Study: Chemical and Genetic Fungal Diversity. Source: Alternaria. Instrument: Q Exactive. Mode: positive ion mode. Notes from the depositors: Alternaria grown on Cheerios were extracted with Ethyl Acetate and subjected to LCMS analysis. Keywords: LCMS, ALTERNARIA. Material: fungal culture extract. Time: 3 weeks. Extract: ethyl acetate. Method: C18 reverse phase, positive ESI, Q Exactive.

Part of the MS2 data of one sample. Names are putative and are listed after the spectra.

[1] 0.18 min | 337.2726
(55.0545, 32) [C4H7+] (57.0701, 36) [C4H9+] (67.0543, 65) [C5H7+]
(69.0699, 69) [C5H9+] (71.0855, 24) [C5H11+] (81.0697, 100) [C6H9+]
(83.0853, 82) [C6H11+] (93.0696, 41) [C7H9+] (95.0854, 100) [C7H11+]
(97.1010, 53) [C7H13+] (107.0854, 34) [C8H11+] (109.1011, 80) [C8H13+]
(121.1011, 39) [C9H13+] (123.1166, 27) [C9H15+] (135.1167, 30) [C10H15+]
(149.1320, 28) [C11H17+] (319.2639, 33) [C21H35O2+ (loss of H2O)] (337.2755, 60) [C21H37O3+ precursor]
[2] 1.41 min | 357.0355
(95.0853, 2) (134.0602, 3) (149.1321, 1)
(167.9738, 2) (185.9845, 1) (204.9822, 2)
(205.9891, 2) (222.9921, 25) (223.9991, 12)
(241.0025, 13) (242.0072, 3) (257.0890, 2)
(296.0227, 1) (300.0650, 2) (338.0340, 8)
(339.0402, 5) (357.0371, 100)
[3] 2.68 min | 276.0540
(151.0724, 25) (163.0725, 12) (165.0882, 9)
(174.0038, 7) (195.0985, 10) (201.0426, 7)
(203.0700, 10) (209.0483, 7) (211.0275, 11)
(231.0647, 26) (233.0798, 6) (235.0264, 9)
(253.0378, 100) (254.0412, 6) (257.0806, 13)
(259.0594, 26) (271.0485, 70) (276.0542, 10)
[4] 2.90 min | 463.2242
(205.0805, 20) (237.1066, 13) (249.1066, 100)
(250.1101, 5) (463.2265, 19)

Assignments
1 (337.2726): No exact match. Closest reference: MG 18:1 ([M+H-H2O]+ 339.2894), shifted by -2.0157 (-H2). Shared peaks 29, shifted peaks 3. That gives C21H37O3+. Treat the relationship as a lead only.
2 (357.0355): Unknown.
3 (276.0540): No annotation.
4 (463.2242): No confident match or formula.
